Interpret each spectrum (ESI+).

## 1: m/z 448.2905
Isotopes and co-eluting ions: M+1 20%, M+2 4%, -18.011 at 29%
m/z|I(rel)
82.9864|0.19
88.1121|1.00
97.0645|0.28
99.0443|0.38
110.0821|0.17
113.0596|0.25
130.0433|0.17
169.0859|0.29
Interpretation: Tentative composition C22H42NO8+. Estimated probability 0.51. Retention time: 0.0 min. CE 30.
Annotated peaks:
  m/z 169.0859 C9H13O3+
  m/z 113.0596 C6H9O2+
  m/z 99.0443 C5H7O2+
  m/z 97.0645 C6H9O+
  m/z 88.1121 C5H14N+

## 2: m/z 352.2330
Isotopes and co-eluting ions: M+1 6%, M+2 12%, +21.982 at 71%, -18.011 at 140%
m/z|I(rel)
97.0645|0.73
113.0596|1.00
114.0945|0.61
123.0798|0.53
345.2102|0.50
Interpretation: Ion formula C16H34NO7+; adduct and structure open. Another ion of the same compound would help confirm this. Estimated probability 0.92. Retention time: 0.0 min. CE 30.
Annotated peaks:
  m/z 123.0798 C8H11O+
  m/z 113.0596 C6H9O2+
  m/z 97.0645 C6H9O+

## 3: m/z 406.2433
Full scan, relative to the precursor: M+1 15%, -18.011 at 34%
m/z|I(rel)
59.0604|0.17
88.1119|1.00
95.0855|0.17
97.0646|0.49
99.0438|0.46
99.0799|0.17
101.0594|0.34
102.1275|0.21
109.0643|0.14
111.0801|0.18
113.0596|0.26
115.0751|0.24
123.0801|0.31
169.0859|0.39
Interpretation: Tentative composition C19H36NO8+. Estimated probability 0.76. Retention time: 0.2 min. CE 30.
Annotated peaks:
  m/z 169.0859 C9H13O3+
  m/z 123.0801 C8H11O+
  m/z 115.0751 C6H11O2+
  m/z 113.0596 C6H9O2+
  m/z 111.0801 C7H11O+
  m/z 109.0643 C7H9O+
  m/z 101.0594 C5H9O2+
  m/z 99.0799 C6H11O+
  m/z 99.0438 C5H7O2+
  m/z 97.0646 C6H9O+
  m/z 95.0855 C7H11+

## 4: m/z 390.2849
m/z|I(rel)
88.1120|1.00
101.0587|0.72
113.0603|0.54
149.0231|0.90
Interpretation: Ion formula C20H40NO6+; adduct and structure open. Estimated probability 0.90. Retention time: 0.3 min. CE 30.
Annotated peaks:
  m/z 149.0231 C8H5O3+
  m/z 113.0603 C6H9O2+
  m/z 101.0587 C5H9O2+
  m/z 88.1120 C5H14N+

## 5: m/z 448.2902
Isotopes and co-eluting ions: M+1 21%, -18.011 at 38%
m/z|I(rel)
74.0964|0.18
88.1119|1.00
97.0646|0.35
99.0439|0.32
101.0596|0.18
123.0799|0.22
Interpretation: Tentative composition C22H42NO8+. Estimated probability 0.51. Retention time: 0.4 min. CE 30.
Annotated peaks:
  m/z 123.0799 C8H11O+
  m/z 101.0596 C5H9O2+
  m/z 99.0439 C5H7O2+
  m/z 97.0646 C6H9O+
  m/z 88.1119 C5H14N+
  m/z 74.0964 C4H12N+

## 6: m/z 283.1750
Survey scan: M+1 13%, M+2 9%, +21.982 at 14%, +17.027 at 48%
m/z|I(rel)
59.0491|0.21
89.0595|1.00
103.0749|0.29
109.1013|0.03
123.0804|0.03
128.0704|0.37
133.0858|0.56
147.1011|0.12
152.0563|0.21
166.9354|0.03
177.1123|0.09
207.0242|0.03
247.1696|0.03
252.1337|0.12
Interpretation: Ion formula C12H27O7+; adduct and structure open. Estimated probability 1.00. Retention time: 0.6 min. CE 30.
Annotated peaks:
  m/z 177.1123 C8H17O4+
  m/z 147.1011 C7H15O3+
  m/z 133.0858 C6H13O3+
  m/z 103.0749 C5H11O2+
  m/z 89.0595 C4H9O2+
  m/z 59.0491 C3H7O+

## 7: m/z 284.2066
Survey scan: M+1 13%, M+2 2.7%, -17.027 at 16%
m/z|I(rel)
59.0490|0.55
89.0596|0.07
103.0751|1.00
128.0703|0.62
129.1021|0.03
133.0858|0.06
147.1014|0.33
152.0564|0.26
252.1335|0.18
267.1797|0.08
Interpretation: Ion formula C12H30NO6+; adduct and structure open. Likely class: Organooxygen compounds. Estimated probability 1.00. Retention time: 0.6 min. CE 30.
Annotated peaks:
  m/z 267.1797 C12H27O6+ loss of NH3
  m/z 147.1014 C7H15O3+
  m/z 133.0858 C6H13O3+
  m/z 103.0751 C5H11O2+
  m/z 89.0596 C4H9O2+
  m/z 59.0490 C3H7O+

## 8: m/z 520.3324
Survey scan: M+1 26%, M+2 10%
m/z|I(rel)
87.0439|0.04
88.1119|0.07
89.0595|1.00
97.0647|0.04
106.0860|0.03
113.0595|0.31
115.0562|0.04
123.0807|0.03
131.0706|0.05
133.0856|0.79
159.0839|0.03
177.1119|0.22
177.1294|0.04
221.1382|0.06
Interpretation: Ion formula C22H50NO12+; adduct and structure open. Likely class: Organooxygen compounds. Estimated probability 0.98. Retention time: 0.6 min. CE 30.
Annotated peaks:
  m/z 221.1382 C10H21O5+
  m/z 177.1119 C8H17O4+
  m/z 133.0856 C6H13O3+
  m/z 131.0706 C6H11O3+
  m/z 113.0595 C6H9O2+
  m/z 89.0595 C4H9O2+
  m/z 87.0439 C4H7O2+

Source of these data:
Source: Caenorhabditis elegans
Acquired on: Thermo Orbitrap ID-X Tribrid
Study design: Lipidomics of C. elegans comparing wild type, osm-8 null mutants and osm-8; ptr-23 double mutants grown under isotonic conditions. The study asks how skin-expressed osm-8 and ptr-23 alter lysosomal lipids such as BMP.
Run details: genotype: wild type; medium: NGM plates with OP50, 51 mM NaCl; time: day 1 adult; method: positive mode lipidomics, C18; material: whole worms (day 1 adults)
Study: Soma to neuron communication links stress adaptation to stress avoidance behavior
